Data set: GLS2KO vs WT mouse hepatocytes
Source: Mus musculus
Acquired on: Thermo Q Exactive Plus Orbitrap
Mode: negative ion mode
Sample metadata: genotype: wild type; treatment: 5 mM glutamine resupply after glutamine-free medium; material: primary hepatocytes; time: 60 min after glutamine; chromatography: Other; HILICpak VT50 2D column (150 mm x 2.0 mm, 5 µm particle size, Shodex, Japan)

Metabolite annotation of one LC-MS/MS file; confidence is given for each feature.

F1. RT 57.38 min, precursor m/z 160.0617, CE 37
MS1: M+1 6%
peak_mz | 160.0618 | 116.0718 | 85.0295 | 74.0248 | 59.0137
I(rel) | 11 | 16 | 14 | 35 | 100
annotation | C6H10NO4- precursor | C5H10NO2- | C4H5O2- | C2H4NO2- | C2H3O2-
Interpretation: Likely formula C6H11NO4 ([M-H]-, ion C6H10NO4-). Estimated probability 0.98.
Possible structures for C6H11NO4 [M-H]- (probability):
- 4-[acetyl(hydroxy)amino]butanoic acid, CC(=O)N(O)CCCC(=O)O, p=26%
- something else, p=74%

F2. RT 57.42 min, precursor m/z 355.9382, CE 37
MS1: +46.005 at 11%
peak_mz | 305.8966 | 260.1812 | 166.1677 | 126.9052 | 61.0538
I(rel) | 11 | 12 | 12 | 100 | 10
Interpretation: No confident match or formula.

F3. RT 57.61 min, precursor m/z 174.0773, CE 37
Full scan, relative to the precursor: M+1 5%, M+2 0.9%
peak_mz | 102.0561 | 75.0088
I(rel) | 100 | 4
annotation | C4H8NO2- | C2H3O3-
Interpretation: Likely formula C7H13NO4 ([M-H]-, ion C7H12NO4-). Likely class: Carboxylic acids and derivatives. Estimated probability 0.98.

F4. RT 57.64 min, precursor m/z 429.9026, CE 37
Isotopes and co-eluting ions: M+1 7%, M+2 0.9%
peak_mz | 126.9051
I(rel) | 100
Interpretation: Unknown.

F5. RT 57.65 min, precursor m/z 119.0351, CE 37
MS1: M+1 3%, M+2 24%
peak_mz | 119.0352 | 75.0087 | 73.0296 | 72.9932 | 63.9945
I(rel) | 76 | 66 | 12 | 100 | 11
annotation | C4H7O4- precursor | C2H3O3- | C3H5O2- | C2HO3- | -
Interpretation: Ion formula C4H7O4-; adduct and structure open. Likely class: Organooxygen compounds. Estimated probability 1.00.

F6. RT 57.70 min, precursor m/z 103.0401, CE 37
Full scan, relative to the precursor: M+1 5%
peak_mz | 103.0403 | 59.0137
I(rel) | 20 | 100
annotation | C4H7O3- precursor | C2H3O2-
Interpretation: Ion formula C4H7O3-; adduct and structure open. Estimated probability 1.00.

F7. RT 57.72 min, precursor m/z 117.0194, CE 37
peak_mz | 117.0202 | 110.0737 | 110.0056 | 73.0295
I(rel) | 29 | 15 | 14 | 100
annotation | C4H5O4- precursor | - | - | C3H5O2-
Interpretation: Likely formula C4H6O4 ([M-H]-, ion C4H5O4-). Estimated probability 0.96.
Possible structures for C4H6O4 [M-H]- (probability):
- Succinic acid, O=C(O)CCC(=O)O, p=36%
- CC(O)C(=O)C(=O)O, p=5%
- 3-methoxyoxirane-2-carboxylic acid, COC1OC1C(=O)O, p=5%
- something else, p=54%

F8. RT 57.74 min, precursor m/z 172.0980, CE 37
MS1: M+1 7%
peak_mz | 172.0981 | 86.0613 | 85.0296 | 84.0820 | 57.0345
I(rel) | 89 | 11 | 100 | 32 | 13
annotation | C8H14NO3- precursor | C4H8NO- | C4H5O2- | C5H10N- | C3H5O-
Interpretation: Likely formula C8H15NO3 ([M-H]-, ion C8H14NO3-). Estimated probability 0.99.
Possible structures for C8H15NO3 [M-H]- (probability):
- CC(C)(C(=O)O)N1CCOCC1, p=33%
- something else, p=67%

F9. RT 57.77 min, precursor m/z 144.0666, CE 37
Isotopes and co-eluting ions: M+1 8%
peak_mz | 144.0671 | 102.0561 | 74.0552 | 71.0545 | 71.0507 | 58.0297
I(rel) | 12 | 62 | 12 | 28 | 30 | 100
annotation | C6H10NO3- precursor | C4H8NO2- | - | - | C4H7O- | C2H4NO-
Interpretation: Likely formula C6H11NO3 ([M-H]-, ion C6H10NO3-). Likely class: Carboxylic acids and derivatives. Estimated probability 0.99.
Possible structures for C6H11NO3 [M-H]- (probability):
- 4-acetamidobutanoate, CC(=O)NCCCC(=O)O, p=8%
- 2-acetamidobutanoic acid, CCC(NC(C)=O)C(=O)O, p=6%
- something else, p=86%

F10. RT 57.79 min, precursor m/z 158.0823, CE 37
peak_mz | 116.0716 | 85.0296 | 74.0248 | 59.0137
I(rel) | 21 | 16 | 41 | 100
annotation | C5H10NO2- | C4H5O2- | C2H4NO2- | C2H3O2-
Interpretation: Likely formula C7H13NO3 ([M-H]-, ion C7H12NO3-). Estimated probability 0.99.

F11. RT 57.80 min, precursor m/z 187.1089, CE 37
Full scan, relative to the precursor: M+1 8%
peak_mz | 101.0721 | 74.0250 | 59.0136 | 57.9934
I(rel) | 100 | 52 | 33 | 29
annotation | C4H9N2O- | C2H4NO2- | C2H3O2- | CNO2-
Interpretation: Likely formula C8H16N2O3 ([M-H]-, ion C8H15N2O3-). Estimated probability 0.97.

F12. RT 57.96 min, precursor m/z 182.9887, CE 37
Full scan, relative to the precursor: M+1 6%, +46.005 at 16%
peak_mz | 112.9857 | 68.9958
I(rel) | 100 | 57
annotation | C2F3O2- | CF3-
Interpretation: Ion formula C3HF6O2-; adduct and structure open. Estimated probability 0.92.

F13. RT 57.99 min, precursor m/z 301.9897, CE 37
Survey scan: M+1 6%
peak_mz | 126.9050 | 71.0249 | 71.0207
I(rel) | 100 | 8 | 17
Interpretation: Unassigned.

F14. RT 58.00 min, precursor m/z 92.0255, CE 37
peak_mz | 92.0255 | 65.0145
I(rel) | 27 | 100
annotation | C4H2N3- precursor | C3HN2-
Interpretation: Likely formula C4H3N3 ([M-H]-, ion C4H2N3-). Estimated probability 0.94.
Possible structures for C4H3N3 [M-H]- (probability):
- 2-(aminomethylidene)propanedinitrile, N#CC(C#N)=CN, p=26%
- 1H-pyrazole-3-carbonitrile, N#Cc1cc[nH]n1, p=3%
- something else, p=71%

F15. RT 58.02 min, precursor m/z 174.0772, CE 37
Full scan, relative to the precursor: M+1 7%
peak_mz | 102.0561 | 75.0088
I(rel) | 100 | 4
annotation | C4H8NO2- | C2H3O3-
Interpretation: Likely formula C7H13NO4 ([M-H]-, ion C7H12NO4-). Likely class: Carboxylic acids and derivatives. Estimated probability 0.98.

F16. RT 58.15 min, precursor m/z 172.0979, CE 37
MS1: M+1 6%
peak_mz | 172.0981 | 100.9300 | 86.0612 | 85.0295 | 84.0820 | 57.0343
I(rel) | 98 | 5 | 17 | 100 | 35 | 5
annotation | C8H14NO3- precursor | - | C4H8NO- | C4H5O2- | C5H10N- | C3H5O-
Interpretation: Likely formula C8H15NO3 ([M-H]-, ion C8H14NO3-). Estimated probability 0.99.
Possible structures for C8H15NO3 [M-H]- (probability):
- CC(C)(C(=O)O)N1CCOCC1, p=33%
- something else, p=67%

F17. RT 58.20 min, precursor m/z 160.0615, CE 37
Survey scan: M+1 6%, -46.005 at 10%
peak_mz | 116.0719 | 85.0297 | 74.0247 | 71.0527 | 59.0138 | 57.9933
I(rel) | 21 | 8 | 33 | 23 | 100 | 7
annotation | C5H10NO2- | C4H5O2- | C2H4NO2- | - | C2H3O2- | CNO2-
Interpretation: Ion formula C6H10NO4-; adduct and structure open. Estimated probability 1.00.

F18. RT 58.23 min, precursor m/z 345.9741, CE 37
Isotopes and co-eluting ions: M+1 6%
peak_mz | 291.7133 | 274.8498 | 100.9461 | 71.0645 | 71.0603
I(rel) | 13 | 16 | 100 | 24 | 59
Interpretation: No annotation.

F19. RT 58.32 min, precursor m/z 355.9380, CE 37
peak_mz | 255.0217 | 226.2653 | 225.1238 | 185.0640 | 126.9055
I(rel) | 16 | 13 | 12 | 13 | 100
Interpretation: No confident match or formula.

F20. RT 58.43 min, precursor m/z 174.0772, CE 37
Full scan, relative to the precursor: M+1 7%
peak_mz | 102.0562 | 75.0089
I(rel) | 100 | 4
annotation | C4H8NO2- | C2H3O3-
Interpretation: Likely formula C7H13NO4 ([M-H]-, ion C7H12NO4-). Likely class: Carboxylic acids and derivatives. Estimated probability 0.98.

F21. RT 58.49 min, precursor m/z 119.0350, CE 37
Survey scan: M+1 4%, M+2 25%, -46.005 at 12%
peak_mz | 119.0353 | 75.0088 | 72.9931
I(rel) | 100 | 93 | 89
annotation | C4H7O4- precursor | C2H3O3- | C2HO3-
Interpretation: Ion formula C4H7O4-; adduct and structure open. Estimated probability 1.00.

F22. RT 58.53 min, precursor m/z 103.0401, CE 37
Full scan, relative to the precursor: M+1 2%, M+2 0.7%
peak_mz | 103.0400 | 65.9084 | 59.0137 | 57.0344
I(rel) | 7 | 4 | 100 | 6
annotation | C4H7O3- precursor | - | C2H3O2- | C3H5O-
Interpretation: Ion formula C4H7O3-; adduct and structure open. Estimated probability 1.00.

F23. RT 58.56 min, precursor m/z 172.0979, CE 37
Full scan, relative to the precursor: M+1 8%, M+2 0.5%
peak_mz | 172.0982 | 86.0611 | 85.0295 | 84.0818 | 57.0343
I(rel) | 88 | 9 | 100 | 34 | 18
annotation | C8H14NO3- precursor | C4H8NO- | C4H5O2- | C5H10N- | C3H5O-
Interpretation: Likely formula C8H15NO3 ([M-H]-, ion C8H14NO3-). Estimated probability 0.99.
Possible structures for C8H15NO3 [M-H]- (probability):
- CC(C)(C(=O)O)N1CCOCC1, p=33%
- something else, p=67%

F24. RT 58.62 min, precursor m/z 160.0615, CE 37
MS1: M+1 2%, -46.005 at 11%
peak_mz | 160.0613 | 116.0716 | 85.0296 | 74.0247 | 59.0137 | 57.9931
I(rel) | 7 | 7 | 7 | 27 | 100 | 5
annotation | C6H10NO4- precursor | C5H10NO2- | C4H5O2- | C2H4NO2- | C2H3O2- | CNO2-
Interpretation: Ion formula C6H10NO4-; adduct and structure open. Estimated probability 1.00.

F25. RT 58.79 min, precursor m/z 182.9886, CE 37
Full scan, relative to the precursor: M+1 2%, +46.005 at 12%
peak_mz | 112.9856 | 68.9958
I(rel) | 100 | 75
annotation | C2F3O2- | CF3-
Interpretation: Ion formula C3HF6O2-; adduct and structure open. Estimated probability 0.92.

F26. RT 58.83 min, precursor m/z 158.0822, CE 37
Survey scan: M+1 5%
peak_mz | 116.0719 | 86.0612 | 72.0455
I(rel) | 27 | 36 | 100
annotation | C5H10NO2- | C4H8NO- | C3H6NO-
Interpretation: Likely formula C7H13NO3 ([M-H]-, ion C7H12NO3-). Estimated probability 0.98.

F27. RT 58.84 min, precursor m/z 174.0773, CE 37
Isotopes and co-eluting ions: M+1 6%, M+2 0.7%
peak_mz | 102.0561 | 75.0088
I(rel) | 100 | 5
annotation | C4H8NO2- | C2H3O3-
Interpretation: Likely formula C7H13NO4 ([M-H]-, ion C7H12NO4-). Likely class: Carboxylic acids and derivatives. Estimated probability 0.98.

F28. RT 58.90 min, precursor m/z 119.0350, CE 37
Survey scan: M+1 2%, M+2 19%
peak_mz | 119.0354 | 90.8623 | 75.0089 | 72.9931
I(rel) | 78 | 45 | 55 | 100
annotation | C4H7O4- precursor | - | C2H3O3- | C2HO3-
Interpretation: Ion formula C4H7O4-; adduct and structure open. Estimated probability 1.00.

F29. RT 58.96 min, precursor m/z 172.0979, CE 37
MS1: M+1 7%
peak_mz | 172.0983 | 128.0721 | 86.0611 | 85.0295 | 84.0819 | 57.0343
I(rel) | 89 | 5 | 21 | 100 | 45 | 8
annotation | C8H14NO3- precursor | C6H10NO2- | C4H8NO- | C4H5O2- | C5H10N- | C3H5O-
Interpretation: Ion formula C8H14NO3-; adduct and structure open. Estimated probability 1.00.

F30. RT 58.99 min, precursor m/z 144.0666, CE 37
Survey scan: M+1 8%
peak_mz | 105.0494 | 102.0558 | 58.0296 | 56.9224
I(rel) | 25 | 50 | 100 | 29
annotation | - | C4H8NO2- | C2H4NO- | -
Interpretation: Likely formula C6H11NO3 ([M-H]-, ion C6H10NO3-). Estimated probability 0.99.
Possible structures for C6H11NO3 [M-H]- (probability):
- 4-acetamidobutanoate, CC(=O)NCCCC(=O)O, p=48%
- 2-acetamidobutanoic acid, CCC(NC(C)=O)C(=O)O, p=9%
- something else, p=43%

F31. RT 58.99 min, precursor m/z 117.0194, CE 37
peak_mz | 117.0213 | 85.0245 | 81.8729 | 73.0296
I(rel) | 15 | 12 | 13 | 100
annotation | - | - | - | C3H5O2-
Interpretation: Ion formula C4H5O4-; adduct and structure open. Estimated probability 1.00.

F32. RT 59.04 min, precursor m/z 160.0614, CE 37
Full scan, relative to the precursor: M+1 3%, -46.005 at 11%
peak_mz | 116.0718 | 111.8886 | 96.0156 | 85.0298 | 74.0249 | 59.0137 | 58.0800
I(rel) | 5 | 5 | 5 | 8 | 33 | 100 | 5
annotation | C5H10NO2- | - | - | C4H5O2- | C2H4NO2- | C2H3O2- | -
Interpretation: Ion formula C6H10NO4-; adduct and structure open. Estimated probability 1.00.

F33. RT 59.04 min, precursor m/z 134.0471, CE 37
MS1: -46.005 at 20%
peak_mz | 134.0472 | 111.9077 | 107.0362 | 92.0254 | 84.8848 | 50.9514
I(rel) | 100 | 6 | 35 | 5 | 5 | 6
annotation | C5H4N5- precursor | - | C4H3N4- | C4H2N3- | - | -
Interpretation: Ion formula C5H4N5-; adduct and structure open. Estimated probability 0.95.
